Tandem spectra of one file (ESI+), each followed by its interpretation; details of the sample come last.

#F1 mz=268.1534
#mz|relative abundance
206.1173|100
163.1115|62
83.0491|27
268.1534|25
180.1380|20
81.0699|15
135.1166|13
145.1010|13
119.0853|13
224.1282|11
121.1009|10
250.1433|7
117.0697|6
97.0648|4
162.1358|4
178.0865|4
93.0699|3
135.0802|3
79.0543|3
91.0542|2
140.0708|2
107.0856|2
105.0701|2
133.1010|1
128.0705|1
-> Composition C14H22NO4+; not identified further. Estimated probability 1.00. tR 2.5 min.
Peak formulas, by exact mass: m/z 81.0699 C6H9+ | m/z 83.0491 C5H7O+ | m/z 97.0648 C6H9O+ | m/z 117.0697 C9H9+ | m/z 119.0853 C9H11+ | m/z 121.1009 C9H13+ | m/z 135.1166 C10H15+ | m/z 145.1010 C11H13+ | m/z 163.1115 C11H15O+ | m/z 180.1380 C11H18NO+ | m/z 206.1173 C12H16NO2+ | m/z 224.1282 C12H18NO3+ | m/z 250.1433 C14H20NO3+ | m/z 268.1534 C14H22NO4+ precursor

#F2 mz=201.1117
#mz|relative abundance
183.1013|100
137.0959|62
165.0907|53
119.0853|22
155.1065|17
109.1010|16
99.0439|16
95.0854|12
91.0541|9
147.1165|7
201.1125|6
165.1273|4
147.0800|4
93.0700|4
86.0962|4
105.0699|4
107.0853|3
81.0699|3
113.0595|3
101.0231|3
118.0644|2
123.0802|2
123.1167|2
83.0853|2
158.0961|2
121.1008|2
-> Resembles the [M+H]+ spectrum of Hydroxysebacic acid (O=C(O)CCCCCCC(O)CC(=O)O, m/z 219.1227); the precursor differs by -H2O. That gives C10H17O4+. Probably water lost: an anhydro form, or an in-source dehydration ion of the same compound; the site is not known. The link is tentative. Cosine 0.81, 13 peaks. tR 2.4 min.
Peak formulas, by exact mass: m/z 91.0541 C7H7+ | m/z 93.0700 C7H9+ | m/z 95.0854 C7H11+ | m/z 99.0439 C5H7O2+ | m/z 101.0231 C4H5O3+ | m/z 105.0699 C8H9+ | m/z 109.1010 C8H13+ | m/z 119.0853 C9H11+ | m/z 123.0802 C8H11O+ | m/z 137.0959 C9H13O+ | m/z 147.0800 C10H11O+ | m/z 155.1065 C9H15O2+ | m/z 165.0907 C10H13O2+ | m/z 183.1013 C10H15O3+ | m/z 201.1125 C10H17O4+ precursor

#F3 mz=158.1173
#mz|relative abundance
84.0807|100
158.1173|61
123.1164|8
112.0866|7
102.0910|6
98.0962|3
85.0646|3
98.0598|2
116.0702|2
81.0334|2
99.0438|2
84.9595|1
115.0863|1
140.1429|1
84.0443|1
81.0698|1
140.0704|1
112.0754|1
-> Ion C8H16NO2+, likely [M+H]+ of C8H15NO2; structure open. Estimated probability 0.94. tR 0.4 min.
Peak formulas, by exact mass: m/z 84.0807 C5H10N+ | m/z 102.0910 C5H12NO+ | m/z 158.1173 C8H16NO2+ precursor

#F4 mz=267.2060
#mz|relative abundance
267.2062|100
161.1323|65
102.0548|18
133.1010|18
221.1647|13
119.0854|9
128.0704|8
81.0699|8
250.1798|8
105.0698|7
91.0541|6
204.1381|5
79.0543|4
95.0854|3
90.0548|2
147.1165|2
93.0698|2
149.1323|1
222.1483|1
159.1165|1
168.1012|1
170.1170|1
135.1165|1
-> Ion C15H27N2O2+, likely [M+H]+ of C15H26N2O2; structure open. Estimated probability 0.86. tR 2.6 min.
Peak formulas, by exact mass: m/z 79.0543 C6H7+ | m/z 81.0699 C6H9+ | m/z 91.0541 C7H7+ | m/z 102.0548 C4H8NO2+ | m/z 105.0698 C8H9+ | m/z 119.0854 C9H11+ | m/z 128.0704 C6H10NO2+ | m/z 133.1010 C10H13+ | m/z 161.1323 C12H17+ | m/z 204.1381 C13H18NO+ | m/z 221.1647 C13H21N2O+ | m/z 250.1798 C15H24NO2+ | m/z 267.2062 C15H27N2O2+ precursor

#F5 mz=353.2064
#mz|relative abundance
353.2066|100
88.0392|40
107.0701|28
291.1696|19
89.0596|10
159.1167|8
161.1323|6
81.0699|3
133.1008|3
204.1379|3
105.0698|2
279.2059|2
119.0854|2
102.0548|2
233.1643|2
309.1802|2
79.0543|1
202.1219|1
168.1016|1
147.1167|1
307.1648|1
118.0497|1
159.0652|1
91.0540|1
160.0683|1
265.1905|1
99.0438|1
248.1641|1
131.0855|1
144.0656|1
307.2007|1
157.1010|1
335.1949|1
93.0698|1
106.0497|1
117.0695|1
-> Composition C18H29N2O5+; not identified further. Estimated probability 0.99. tR 2.9 min.
Peak formulas, by exact mass: m/z 81.0699 C6H9+ | m/z 88.0392 C3H6NO2+ | m/z 102.0548 C4H8NO2+ | m/z 105.0698 C8H9+ | m/z 107.0701 C4H11O3+ | m/z 119.0854 C9H11+ | m/z 133.1008 C10H13+ | m/z 159.1167 C12H15+ | m/z 161.1323 C12H17+ | m/z 204.1379 C13H18NO+ | m/z 233.1643 C14H21N2O+ | m/z 279.2059 C16H27N2O2+ | m/z 291.1696 C16H23N2O3+ | m/z 309.1802 C16H25N2O4+ | m/z 353.2066 C18H29N2O5+ precursor

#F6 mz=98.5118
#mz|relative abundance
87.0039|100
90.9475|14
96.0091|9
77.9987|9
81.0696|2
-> Unknown. tR 0.7 min.

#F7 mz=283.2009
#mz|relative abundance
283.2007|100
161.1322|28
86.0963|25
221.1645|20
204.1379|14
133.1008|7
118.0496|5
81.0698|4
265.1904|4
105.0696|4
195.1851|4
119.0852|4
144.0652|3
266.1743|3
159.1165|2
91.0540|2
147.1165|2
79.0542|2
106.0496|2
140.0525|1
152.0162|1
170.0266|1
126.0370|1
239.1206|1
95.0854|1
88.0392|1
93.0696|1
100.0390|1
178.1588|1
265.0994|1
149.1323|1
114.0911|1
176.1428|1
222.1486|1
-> Ion C15H27N2O3+, likely [M+H]+ of C15H26N2O3; structure open. Estimated probability 0.80. tR 2.1 min.
Peak formulas, by exact mass: m/z 79.0542 C6H7+ | m/z 81.0698 C6H9+ | m/z 86.0963 C5H12N+ | m/z 91.0540 C7H7+ | m/z 105.0696 C8H9+ | m/z 106.0496 C3H8NO3+ | m/z 118.0496 C4H8NO3+ | m/z 119.0852 C9H11+ | m/z 133.1008 C10H13+ | m/z 144.0652 C6H10NO3+ | m/z 147.1165 C11H15+ | m/z 159.1165 C12H15+ | m/z 161.1322 C12H17+ | m/z 195.1851 C12H23N2+ | m/z 204.1379 C13H18NO+ | m/z 221.1645 C13H21N2O+ | m/z 265.1904 C15H25N2O2+ | m/z 266.1743 C15H24NO3+ | m/z 283.2007 C15H27N2O3+ precursor

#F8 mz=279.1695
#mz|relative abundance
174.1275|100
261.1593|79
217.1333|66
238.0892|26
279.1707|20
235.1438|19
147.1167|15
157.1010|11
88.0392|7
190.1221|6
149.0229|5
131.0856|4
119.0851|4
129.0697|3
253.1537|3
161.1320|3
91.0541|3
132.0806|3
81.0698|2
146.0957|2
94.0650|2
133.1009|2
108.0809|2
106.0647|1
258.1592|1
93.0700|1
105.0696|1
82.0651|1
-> Composition C15H23N2O3+; not identified further. Estimated probability 0.98. tR 3.1 min.
Peak formulas, by exact mass: m/z 88.0392 C3H6NO2+ | m/z 131.0856 C10H11+ | m/z 147.1167 C11H15+ | m/z 149.0229 C8H5O3+ | m/z 157.1010 C12H13+ | m/z 174.1275 C12H16N+ | m/z 190.1221 C12H16NO+ | m/z 217.1333 C13H17N2O+ | m/z 235.1438 C13H19N2O2+ | m/z 261.1593 C15H21N2O2+ | m/z 279.1707 C15H23N2O3+ precursor

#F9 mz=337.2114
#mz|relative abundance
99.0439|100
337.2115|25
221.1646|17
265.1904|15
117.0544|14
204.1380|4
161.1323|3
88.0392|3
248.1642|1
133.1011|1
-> Ion C18H29N2O4+, likely [M+H]+ of C18H28N2O4; structure open. Class: Carboxylic acids and derivatives. Estimated probability 0.86. tR 2.6 min.
Peak formulas, by exact mass: m/z 99.0439 C5H7O2+ | m/z 117.0544 C5H9O3+ | m/z 221.1646 C13H21N2O+ | m/z 265.1904 C15H25N2O2+ | m/z 337.2115 C18H29N2O4+ precursor

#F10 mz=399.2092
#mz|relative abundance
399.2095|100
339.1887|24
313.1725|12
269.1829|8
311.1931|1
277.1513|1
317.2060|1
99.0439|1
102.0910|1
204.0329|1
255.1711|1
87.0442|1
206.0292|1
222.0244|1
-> Ion C17H32N2NaO7+, likely [M+Na]+ of C17H32N2O7; structure open. Class: Carboxylic acids and derivatives. Estimated probability 0.93. tR 3.2 min.
Peak formulas, by exact mass: m/z 269.1829 C12H26N2NaO3+ | m/z 277.1513 C13H22N2NaO3+ | m/z 311.1931 C14H28N2NaO4+ | m/z 313.1725 C13H26N2NaO5+ | m/z 339.1887 C15H28N2NaO5+ | m/z 399.2095 C17H32N2NaO7+ precursor

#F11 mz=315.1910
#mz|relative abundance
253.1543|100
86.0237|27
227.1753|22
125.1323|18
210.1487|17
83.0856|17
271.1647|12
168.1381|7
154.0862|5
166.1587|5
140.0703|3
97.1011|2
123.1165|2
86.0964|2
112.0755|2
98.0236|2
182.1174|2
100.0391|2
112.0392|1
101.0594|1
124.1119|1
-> Ion C15H27N2O5+, likely [M+H]+ of C15H26N2O5; structure open. Estimated probability 0.98. tR 2.6 min.
Peak formulas, by exact mass: m/z 83.0856 C6H11+ | m/z 86.0237 C3H4NO2+ | m/z 125.1323 C9H17+ | m/z 154.0862 C8H12NO2+ | m/z 166.1587 C11H20N+ | m/z 168.1381 C10H18NO+ | m/z 210.1487 C12H20NO2+ | m/z 227.1753 C12H23N2O2+ | m/z 253.1543 C13H21N2O3+ | m/z 271.1647 C13H23N2O4+

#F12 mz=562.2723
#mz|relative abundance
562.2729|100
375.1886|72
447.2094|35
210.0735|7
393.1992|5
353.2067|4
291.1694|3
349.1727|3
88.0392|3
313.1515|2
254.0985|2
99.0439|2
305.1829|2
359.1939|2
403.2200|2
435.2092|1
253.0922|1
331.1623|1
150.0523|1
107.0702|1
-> Ion C26H41N3NaO9+, likely [M+Na]+ of C26H41N3O9; structure open. Class: Carboxylic acids and derivatives. Estimated probability 0.96. tR 2.8 min.
Peak formulas, by exact mass: m/z 210.0735 C8H13NNaO4+ | m/z 375.1886 C18H28N2NaO5+ | m/z 393.1992 C18H30N2NaO6+ | m/z 447.2094 C21H32N2NaO7+ | m/z 562.2729 C26H41N3NaO9+ precursor

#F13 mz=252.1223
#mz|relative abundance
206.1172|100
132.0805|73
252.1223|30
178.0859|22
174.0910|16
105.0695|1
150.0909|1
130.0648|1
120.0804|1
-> Ion C13H18NO4+, likely [M+H]+ of C13H17NO4; structure open. Class: Carboxylic acids and derivatives. Estimated probability 0.98. tR 1.2 min.
Structure candidates for C13H17NO4 [M+H]+, most likely first: 2-[(2-ethoxy-2-oxoethyl)amino]-3-phenylpropanoic acid, CCOC(=O)CNC(Cc1ccccc1)C(=O)O 0.19 | 2-[(2-ethoxyacetyl)amino]-3-phenylpropanoic acid, CCOCC(=O)NC(Cc1ccccc1)C(=O)O 0.13 | none of these 0.68
Peak formulas, by exact mass: m/z 132.0805 C9H10N+ | m/z 174.0910 C11H12NO+ | m/z 178.0859 C10H12NO2+ | m/z 206.1172 C12H16NO2+ | m/z 252.1223 C13H18NO4+ precursor

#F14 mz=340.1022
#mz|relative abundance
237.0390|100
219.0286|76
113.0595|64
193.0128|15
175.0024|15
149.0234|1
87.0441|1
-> Composition C15H18NO8+; not identified further. Class: Carboxylic acids and derivatives. Estimated probability 1.00. tR 3.1 min.
Peak formulas, by exact mass: m/z 113.0595 C6H9O2+ | m/z 193.0128 C9H5O5+ | m/z 219.0286 C11H7O5+ | m/z 237.0390 C11H9O6+

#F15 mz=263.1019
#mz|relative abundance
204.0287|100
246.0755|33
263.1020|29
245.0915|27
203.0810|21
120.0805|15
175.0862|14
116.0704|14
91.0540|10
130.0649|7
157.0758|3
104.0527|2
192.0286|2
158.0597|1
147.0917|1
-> Ion C13H15N2O4+, likely [M+H]+ of C13H14N2O4; structure open. Class: Isoindoles and derivatives. Estimated probability 0.97. tR 1.6 min.
Structure candidates for C13H14N2O4 [M+H]+, most likely first: NCCCCN1C(=O)c2ccc(C(=O)O)cc2C1=O (in silico) 0.24 | none of these 0.76
Peak formulas, by exact mass: m/z 91.0540 C7H7+ | m/z 116.0704 C5H10NO2+ | m/z 120.0805 C8H10N+ | m/z 130.0649 C9H8N+ | m/z 175.0862 C10H11N2O+ | m/z 203.0810 C11H11N2O2+ | m/z 204.0287 C10H6NO4+ | m/z 245.0915 C13H13N2O3+ | m/z 246.0755 C13H12NO4+ | m/z 263.1020 C13H15N2O4+ precursor

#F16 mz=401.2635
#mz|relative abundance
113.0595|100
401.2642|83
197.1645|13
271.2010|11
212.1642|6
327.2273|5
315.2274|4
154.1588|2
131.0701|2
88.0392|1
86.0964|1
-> Ion C20H37N2O6+, likely [M+H]+ of C20H36N2O6; structure open. Class: Carboxylic acids and derivatives. Estimated probability 0.98. tR 3.1 min.
Peak formulas, by exact mass: m/z 113.0595 C6H9O2+ | m/z 197.1645 C11H21N2O+ | m/z 212.1642 C12H22NO2+ | m/z 271.2010 C14H27N2O3+ | m/z 327.2273 C17H31N2O4+ | m/z 401.2642 C20H37N2O6+ precursor

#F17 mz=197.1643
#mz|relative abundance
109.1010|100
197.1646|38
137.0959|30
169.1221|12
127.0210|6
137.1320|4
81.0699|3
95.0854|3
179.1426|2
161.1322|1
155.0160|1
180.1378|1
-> Composition C11H21N2O+; not identified further. Estimated probability 0.97. tR 3.2 min.
Structure candidates for C11H20N2O [M+H]+, most likely first: (1,7,7-trimethyl-2-bicyclo[2.2.1]heptanyl)urea, CC1(C)C2CCC1(C)C(NC(N)=O)C2 0.07 | CC(C)=CCCC(C)=CCNC(N)=O (in silico) 0.06 | none of these 0.87
Peak formulas, by exact mass: m/z 109.1010 C8H13+ | m/z 137.0959 C9H13O+ | m/z 197.1646 C11H21N2O+ precursor

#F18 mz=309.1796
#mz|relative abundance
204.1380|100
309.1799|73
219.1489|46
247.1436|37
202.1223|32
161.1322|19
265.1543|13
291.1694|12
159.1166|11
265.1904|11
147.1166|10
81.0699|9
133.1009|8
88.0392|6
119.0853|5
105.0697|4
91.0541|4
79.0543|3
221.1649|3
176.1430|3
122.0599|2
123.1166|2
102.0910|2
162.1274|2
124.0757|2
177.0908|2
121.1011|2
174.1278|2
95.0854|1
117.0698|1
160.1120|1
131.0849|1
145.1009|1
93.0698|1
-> Formula only (level 4): ion C16H25N2O4+; adduct uncertain. tR 3.0 min.
Peak formulas, by exact mass: m/z 81.0699 C6H9+ | m/z 88.0392 C3H6NO2+ | m/z 105.0697 C8H9+ | m/z 119.0853 C9H11+ | m/z 133.1009 C10H13+ | m/z 147.1166 C11H15+ | m/z 159.1166 C12H15+ | m/z 161.1322 C12H17+ | m/z 202.1223 C13H16NO+ | m/z 204.1380 C13H18NO+ | m/z 219.1489 C13H19N2O+ | m/z 247.1436 C14H19N2O2+ | m/z 265.1543 C14H21N2O3+ | m/z 265.1904 C15H25N2O2+ | m/z 291.1694 C16H23N2O3+ | m/z 309.1799 C16H25N2O4+ precursor

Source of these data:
Species: Homo sapiens
Acquired on: Q Exactive
Preparation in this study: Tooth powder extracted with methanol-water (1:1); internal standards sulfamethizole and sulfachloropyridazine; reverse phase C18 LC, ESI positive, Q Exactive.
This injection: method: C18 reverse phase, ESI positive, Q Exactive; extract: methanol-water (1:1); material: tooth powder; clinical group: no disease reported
Data set: phase2 1000 teeth
MassIVE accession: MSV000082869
